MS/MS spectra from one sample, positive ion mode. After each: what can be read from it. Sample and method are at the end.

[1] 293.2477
mz:95.086; h:999; id:C7H11+
mz:81.071; h:988; id:C6H9+
mz:109.102; h:462; id:C8H13+
mz:123.117; h:258; id:C9H15+
mz:293.247; h:203; id:precursor
mz:137.133; h:161; id:C10H17+
mz:121.102; h:139; id:C9H13+
mz:173.133; h:135
mz:243.211; h:127; id:C18H27+ loss of CH6O2
mz:261.221; h:124; id:C18H29O+ loss of CH4O
mz:135.117; h:122; id:C10H15+
mz:93.071; h:120; id:C7H9+
mz:107.086; h:116; id:C8H11+
mz:131.086; h:89; id:C10H11+
mz:159.117; h:89; id:C12H15+
mz:79.055; h:82; id:C6H7+
mz:149.133; h:81; id:C11H17+
mz:83.086; h:73; id:C6H11+
ID: C19H33O2+; most likely C19H32O2 as [M+H]+. No structure assigned. Likely class: Fatty Acyls. It comes off at 10.0 min.

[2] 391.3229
mz:123.044; h:999; id:C7H7O2+
mz:163.076; h:484; id:C10H11O2+
mz:149.060; h:312; id:C9H9O2+
mz:137.060; h:145; id:C8H9O2+
mz:373.311; h:118; id:C25H41O2+ loss of H2O
mz:391.321; h:98; id:precursor
mz:83.086; h:90; id:C6H11+
mz:97.102; h:87; id:C7H13+
mz:359.258; h:78
mz:177.091; h:65; id:C11H13O2+
mz:149.024; h:55
mz:95.086; h:50; id:C7H11+
mz:81.071; h:47; id:C6H9+
mz:111.117; h:36
mz:355.263; h:25
mz:109.102; h:24
mz:303.232; h:18
mz:151.076; h:16
ID: Ion formula C25H43O3+; adduct and structure open. Likely class: Fatty Acyls. It comes off at 10.0 min.
Structure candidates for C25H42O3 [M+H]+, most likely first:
  1-(3,5-dihydroxyphenyl)nonadecan-2-one, CCCCCCCCCCCCCCCCCC(=O)Cc1cc(O)cc(O)c1 (0.10)
  OCCCCCCCCCCC=CCCCCCCCc1cc(O)cc(O)c1 (in silico) (0.03)
  none of these (0.87)

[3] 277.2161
mz:277.217; h:999; id:precursor
mz:93.071; h:403; id:C7H9+
mz:107.086; h:302; id:C8H11+
mz:135.117; h:297; id:C10H15+
mz:121.102; h:294; id:C9H13+
mz:81.071; h:236; id:C6H9+
mz:95.086; h:221; id:C7H11+
mz:79.055; h:203; id:C6H7+
mz:149.133; h:165; id:C11H17+
mz:147.117; h:152; id:C11H15+
mz:133.101; h:145; id:C10H13+
mz:119.086; h:141; id:C9H11+
mz:105.070; h:136; id:C8H9+
mz:161.133; h:126; id:C12H17+
mz:109.102; h:126; id:C8H13+
mz:259.206; h:120; id:C18H27O+ loss of H2O
mz:91.055; h:117; id:C7H7+
mz:99.081; h:83; id:C6H11O+
ID: Ion formula C18H29O2+; adduct and structure open. It comes off at 10.0 min.

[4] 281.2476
mz:97.102; h:999; id:C7H13+
mz:83.086; h:947; id:C6H11+
mz:95.086; h:796; id:C7H11+
mz:81.071; h:783; id:C6H9+
mz:109.102; h:529; id:C8H13+
mz:245.226; h:511; id:C18H29+ loss of 2 H2O
mz:121.101; h:483; id:C9H13+
mz:263.237; h:468; id:C18H31O+ loss of H2O
mz:281.248; h:408; id:precursor
mz:111.117; h:394; id:C8H15+
mz:133.101; h:389; id:C10H13+
mz:135.117; h:362; id:C10H15+
mz:147.117; h:344; id:C11H15+
mz:149.133; h:322; id:C11H17+
mz:107.086; h:313; id:C8H11+
mz:93.070; h:312; id:C7H9+
mz:161.133; h:303
mz:119.086; h:280; id:C9H11+
ID: Ion formula C18H33O2+; adduct and structure open. It comes off at 10.0 min.

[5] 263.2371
mz:263.237; h:999; id:precursor
mz:95.086; h:728; id:C7H11+
mz:81.071; h:678; id:C6H9+
mz:245.227; h:543; id:C18H29+ loss of H2O
mz:109.102; h:468; id:C8H13+
mz:121.102; h:263; id:C9H13+
mz:123.117; h:230; id:C9H15+
mz:135.117; h:185; id:C10H15+
mz:149.133; h:185; id:C11H17+
mz:161.133; h:177; id:C12H17+
mz:93.070; h:172; id:C7H9+
mz:133.101; h:171; id:C10H13+
mz:147.117; h:152; id:C11H15+
mz:107.086; h:148; id:C8H11+
mz:163.148; h:134; id:C12H19+
mz:83.086; h:129; id:C6H11+
mz:175.148; h:120; id:C13H19+ loss of C5H12O
mz:119.086; h:115; id:C9H11+
ID: Ion formula C18H31O+; adduct and structure open. Possibly formed in the source. It comes off at 10.1 min.

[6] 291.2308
mz:291.232; h:999; id:precursor
mz:93.071; h:810; id:C7H9+
mz:135.117; h:792; id:C10H15+
mz:121.102; h:779; id:C9H13+
mz:107.086; h:655; id:C8H11+
mz:149.133; h:587; id:C11H17+
mz:79.055; h:448; id:C6H7+
mz:81.071; h:387; id:C6H9+
mz:95.086; h:376; id:C7H11+
mz:133.101; h:241; id:C10H13+
mz:147.117; h:215; id:C11H15+
mz:163.148; h:208; id:C12H19+
mz:119.086; h:200; id:C9H11+
mz:109.102; h:194; id:C8H13+
mz:259.206; h:182; id:C18H27O+ loss of CH4O
mz:161.133; h:175; id:C12H17+
mz:105.070; h:166; id:C8H9+
mz:91.055; h:151; id:C7H7+
ID: Ion formula C19H31O2+; adduct and structure open. It comes off at 10.1 min.

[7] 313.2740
mz:97.102; h:999; id:C7H13+
mz:83.086; h:939; id:C6H11+
mz:95.086; h:937; id:C7H11+
mz:81.071; h:869; id:C6H9+
mz:109.102; h:641; id:C8H13+
mz:121.102; h:552; id:C9H13+
mz:263.237; h:545; id:C18H31O+ loss of CH6O2
mz:245.227; h:474; id:C18H29+ loss of CH8O3
mz:135.117; h:445; id:C10H15+
mz:149.133; h:433; id:C11H17+
mz:111.117; h:416; id:C8H15+
mz:107.086; h:363; id:C8H11+
mz:133.101; h:352; id:C10H13+
mz:123.117; h:340; id:C9H15+
mz:93.070; h:338; id:C7H9+
mz:163.148; h:312; id:C12H19+
mz:147.117; h:300; id:C11H15+
mz:161.133; h:286; id:C12H17+
ID: Ion formula C19H37O3+; adduct and structure open. Likely class: Fatty Acyls. It comes off at 10.1 min.

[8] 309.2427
mz:277.216; h:999; id:C18H29O2+ loss of CH4O
mz:179.143; h:802; id:C12H19O+
mz:99.081; h:637; id:C6H11O+
mz:151.112; h:500; id:C10H15O+
mz:93.070; h:453; id:C7H9+
mz:135.117; h:390; id:C10H15+
mz:81.071; h:362; id:C6H9+
mz:107.086; h:345; id:C8H11+
mz:121.101; h:310; id:C9H13+
mz:95.086; h:285; id:C7H11+
mz:161.133; h:276; id:C12H17+
mz:79.055; h:235; id:C6H7+
mz:105.070; h:193; id:C8H9+
mz:133.101; h:191; id:C10H13+
mz:109.102; h:182; id:C8H13+
mz:147.117; h:178; id:C11H15+
mz:149.133; h:172; id:C11H17+
mz:91.055; h:165; id:C7H7+
ID: Ion formula C19H33O3+; adduct and structure open. Likely class: Fatty Acyls. It comes off at 10.1 min.

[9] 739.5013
mz:86.097; h:999; id:C5H12N+
mz:120.081; h:331; id:C8H10N+
mz:459.359; h:291; id:C28H47N2O3+
mz:116.071; h:287; id:C5H10NO2+
mz:263.139; h:196; id:C14H19N2O3+
mz:233.165; h:61; id:C14H21N2O+
mz:346.274; h:40; id:C22H36NO2+
mz:261.160; h:37
mz:364.285; h:22
mz:477.369; h:12
ID: C42H67N4O7+; most likely C42H66N4O7 as [M+H]+. No structure assigned. Likely class: Carboxylic acids and derivatives. It comes off at 10.1 min.
Structure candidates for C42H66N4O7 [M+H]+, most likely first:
  CCCCCC=CCC=CCCCCCCCC(=O)NC(C(=O)NC(C(=O)NC(Cc1ccccc1)C(=O)N1CCCC1C(=O)O)C(C)CC)C(C)O (in silico) (0.18)
  none of these (0.82)

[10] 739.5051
mz:86.097; h:999; id:C5H12N+
mz:120.081; h:341; id:C8H10N+
mz:116.071; h:289; id:C5H10NO2+
mz:459.359; h:288; id:C28H47N2O3+
mz:263.139; h:198; id:C14H19N2O3+
mz:233.165; h:61; id:C14H21N2O+
mz:346.274; h:42; id:C22H36NO2+
mz:739.509; h:37; id:precursor
mz:261.160; h:32
mz:364.285; h:18
mz:477.370; h:13
mz:103.055; h:10
mz:81.071; h:10
ID: C42H67N4O7+; most likely C42H66N4O7 as [M+H]+. No structure assigned. Likely class: Carboxylic acids and derivatives. It comes off at 10.1 min.
Structure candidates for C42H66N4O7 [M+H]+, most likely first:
  CCCCCC=CCC=CCCCCCCCC(=O)NC(C(=O)NC(C(=O)NC(Cc1ccccc1)C(=O)N1CCCC1C(=O)O)C(C)CC)C(C)O (in silico) (0.18)
  none of these (0.82)

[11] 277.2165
mz:277.217; h:999; id:precursor
mz:93.071; h:401; id:C7H9+
mz:107.086; h:270; id:C8H11+
mz:81.071; h:245; id:C6H9+
mz:79.055; h:222; id:C6H7+
mz:151.112; h:172; id:C10H15O+
mz:95.050; h:154; id:C6H7O+
mz:135.117; h:151; id:C10H15+
mz:161.133; h:150; id:C12H17+
mz:105.070; h:145; id:C8H9+
mz:121.102; h:143; id:C9H13+
mz:149.133; h:142; id:C11H17+
mz:95.086; h:141; id:C7H11+
mz:147.117; h:139; id:C11H15+
mz:133.101; h:131; id:C10H13+
mz:91.055; h:106; id:C7H7+
mz:81.034; h:103; id:C5H5O+
mz:119.086; h:103; id:C9H11+
ID: Ion formula C18H29O2+; adduct and structure open. Possibly formed in the source. It comes off at 10.1 min.

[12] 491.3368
mz:275.201; h:999; id:C18H27O2+
mz:125.096; h:349; id:C8H13O+
mz:491.335; h:301; id:precursor
mz:97.102; h:232; id:C7H13+
mz:203.128; h:225; id:C10H19O4+
mz:459.310; h:171; id:C28H43O5+ loss of CH4O
mz:107.086; h:157; id:C8H11+
mz:135.081; h:152; id:C9H11O+
mz:329.211; h:148; id:C21H29O3+
mz:361.238; h:131; id:C22H33O4+
mz:153.091; h:119; id:C9H13O2+
mz:427.284; h:115; id:C27H39O4+ loss of C2H8O2
mz:109.102; h:101; id:C8H13+
mz:409.274; h:95; id:C27H37O3+ loss of C2H10O3
mz:93.070; h:88; id:C7H9+
mz:81.071; h:87; id:C6H9+
mz:83.086; h:80; id:C6H11+
mz:79.055; h:72; id:C6H7+
ID: Level 4: C29H47O6+. It comes off at 10.1 min.

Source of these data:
Sample origin: Mus musculus
Acquired on: Q Exactive
Preparation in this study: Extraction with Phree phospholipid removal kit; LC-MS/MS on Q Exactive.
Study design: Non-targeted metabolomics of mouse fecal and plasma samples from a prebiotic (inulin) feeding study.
Material: feces
Extract: Phree phospholipid removal kit
Treatment: inulin prebiotic
Project: Plasma and Fecal Samples
